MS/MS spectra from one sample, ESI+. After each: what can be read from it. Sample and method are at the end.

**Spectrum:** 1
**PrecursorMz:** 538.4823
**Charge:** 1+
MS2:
55.055 [5%] [C4H7+] 56.050 [5%] [C3H6N+]
57.071 [6%] [C4H9+] 60.081 [3%]
67.055 [11%] [C5H7+] 69.071 [6%] [C5H9+]
70.066 [3%] 71.086 [2%]
79.055 [5%] [C6H7+] 81.070 [8%] [C6H9+]
82.066 [17%] [C5H8N+] 83.086 [5%] [C6H11+]
86.097 [10%] [C5H12N+] 93.070 [5%] [C7H9+]
95.086 [10%] [C7H11+] 96.081 [5%] [C6H10N+]
97.102 [3%] 104.107 [16%] [C5H14NO+]
107.086 [2%] 108.081 [2%]
109.101 [3%] 125.000 [6%]
184.073 [19%] [C9H12O4+•] 252.268 [10%] [C17H34N+]
264.247 [2%] 264.268 [100%] [C18H34N+]
282.279 [9%] [C18H36NO+] 397.292 [3%]
472.487 [3%] 490.502 [10%]
502.502 [21%] 520.474 [14%] [C33H62NO3+]
Assignment: Ion formula C33H64NO4+; adduct and structure open. Eluted at 205 s.

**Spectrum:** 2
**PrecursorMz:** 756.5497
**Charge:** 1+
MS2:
56.050 [2%] 60.081 [6%] [C3H10N+]
70.066 [2%] 71.074 [4%]
72.081 [2%] 81.070 [2%]
84.081 [3%] 86.097 [34%] [C5H12N+]
98.984 [3%] 110.072 [4%]
125.000 [20%] [C2H6O4P+] 146.982 [4%]
184.073 [100%] [C5H15NO4P+] 756.551 [3%] [C42H79NO8P+ precursor]
Assignment: [M+H]+ of PC 34:3, C42H78NO8P. Eluted at 214 s.

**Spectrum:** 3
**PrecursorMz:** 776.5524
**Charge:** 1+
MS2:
55.055 [4%] 57.034 [2%]
57.071 [3%] 60.081 [7%] [C3H10N+]
67.055 [9%] [C5H7+] 69.071 [4%] [C5H9+]
71.074 [3%] 79.055 [8%] [C6H7+]
81.070 [8%] [C6H9+] 86.097 [30%] [C5H12N+]
91.055 [7%] [C7H7+] 93.070 [7%] [C7H9+]
95.086 [5%] [C7H11+] 98.984 [4%]
104.108 [2%] 105.070 [4%] [C8H9+]
107.086 [3%] 117.070 [2%]
119.086 [2%] 125.000 [18%] [C2H6O4P+]
133.101 [3%] 184.073 [100%] [C5H15NO4P+]
185.077 [4%] 294.314 [2%]
361.273 [3%] 385.273 [19%]
387.289 [5%] [C25H39O3+] 392.293 [7%] [C20H43NO4P+]
635.531 [3%]
Assignment: Best ion formula, uncertain: C45H79NO7P+. Eluted at 236 s.

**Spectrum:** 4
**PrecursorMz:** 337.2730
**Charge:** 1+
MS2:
53.039 [1%] 55.055 [20%] [C4H7+]
57.034 [12%] [C3H5O+] 57.071 [2%] [C4H9+]
65.039 [2%] [C5H5+] 67.055 [40%] [C5H7+]
69.070 [24%] [C5H9+] 79.055 [9%] [C6H7+]
81.034 [5%] [C5H5O+] 81.070 [38%] [C6H9+]
83.086 [12%] [C6H11+] 91.055 [9%] [C7H7+]
93.070 [10%] [C7H9+] 95.086 [31%] [C7H11+]
97.065 [2%] [C6H9O+] 97.102 [5%] [C7H13+]
101.060 [1%] 105.070 [5%] [C8H9+]
107.086 [5%] [C8H11+] 109.101 [8%] [C8H13+]
110.072 [2%] 111.117 [2%]
113.000 [2%] 119.086 [4%] [C9H11+]
121.101 [4%] [C9H13+] 123.117 [3%] [C9H15+]
130.068 [1%] 133.101 [4%] [C10H13+]
135.117 [2%] [C10H15+] 147.116 [2%]
161.132 [2%] [C12H17+] 175.148 [1%]
263.236 [2%] 290.849 [1%]
306.869 [1%] 337.273 [100%] [C21H37O3+ precursor]
Assignment: [M+H-H2O]+ of MG 18:2, C21H38O4. Eluted at 348 s.

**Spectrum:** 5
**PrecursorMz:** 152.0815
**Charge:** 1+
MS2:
56.050 [12%] [C3H6N+] 58.066 [5%] [C3H8N+]
68.050 [7%] [C4H6N+] 69.045 [7%] [C3H5N2+]
69.993 [7%] 70.066 [14%] [C4H8N+]
78.999 [5%] 81.045 [9%] [C4H5N2+]
82.066 [8%] [C5H8N+] 83.061 [20%] [C4H7N2+]
88.005 [48%] 93.045 [9%] [C5H5N2+]
94.066 [6%] [C6H8N+] 95.061 [11%] [C5H7N2+]
96.081 [11%] [C6H10N+] 97.010 [37%]
97.077 [20%] [C5H9N2+] 107.049 [6%]
107.061 [6%] [C6H7N2+] 109.076 [17%] [C6H9N2+]
110.072 [100%] [C5H8N3+] 111.020 [73%]
111.055 [17%] [C5H7N2O+] 111.092 [19%]
112.083 [6%] 115.964 [19%]
120.044 [5%] 122.071 [84%] [C6H8N3+]
124.076 [9%] 124.087 [10%] [C6H10N3+]
134.060 [7%] 134.071 [14%] [C7H8N3+]
135.055 [6%] [C7H7N2O+] 135.091 [6%]
138.980 [5%] 152.082 [77%] [C7H10N3O+ precursor]
Assignment: Ion formula C7H10N3O+; adduct and structure open. Eluted at 295 s.

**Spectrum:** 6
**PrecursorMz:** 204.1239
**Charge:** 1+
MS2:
56.050 [10%] [C3H6N+] 60.082 [7%] [C3H10N+]
66.022 [9%] [C3H2N2+•] 67.030 [6%] [C3H3N2+]
68.050 [8%] [C4H6N+] 71.061 [7%] [C3H7N2+]
80.050 [6%] [C5H6N+] 81.045 [27%] [C4H5N2+]
83.061 [12%] [C4H7N2+] 85.029 [30%]
95.061 [16%] [C5H7N2+] 97.029 [7%]
109.076 [6%] [C6H9N2+] 110.071 [7%] [C5H8N3+]
120.056 [18%] [C6H6N3+] 121.064 [14%] [C6H7N3+•]
122.071 [39%] [C6H8N3+] 123.080 [8%] [C6H9N3+•]
124.087 [15%] [C6H10N3+] 136.087 [22%] [C7H10N3+]
138.055 [7%] 144.066 [9%]
149.082 [8%] [C7H9N4+] 162.090 [7%] [C8H10N4+•]
162.102 [9%] [C9H12N3+] 163.061 [10%]
163.098 [41%] [C8H11N4+] 164.105 [10%] [C8H12N4+•]
187.098 [16%] [C10H11N4+] 204.124 [100%] [C10H14N5+ precursor]
Assignment: Ion formula C10H14N5+; adduct and structure open. Eluted at 317 s.

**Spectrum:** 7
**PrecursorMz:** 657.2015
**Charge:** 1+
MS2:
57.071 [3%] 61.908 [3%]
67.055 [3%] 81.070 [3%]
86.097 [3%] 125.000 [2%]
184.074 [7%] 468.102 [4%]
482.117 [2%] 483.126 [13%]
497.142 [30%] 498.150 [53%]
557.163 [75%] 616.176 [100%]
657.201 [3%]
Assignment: Unknown. Eluted at 207 s.

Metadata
Source: Golden Syrian hamster
Mass spectrometer: Q Exactive Plus
Study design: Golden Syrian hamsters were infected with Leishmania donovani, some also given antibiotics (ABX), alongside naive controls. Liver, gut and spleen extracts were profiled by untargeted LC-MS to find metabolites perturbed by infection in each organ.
This injection: treatment: antibiotics; material: spleen; method: C8 column, positive mode, Q Exactive Plus; health: infected with Leishmania donovani
Data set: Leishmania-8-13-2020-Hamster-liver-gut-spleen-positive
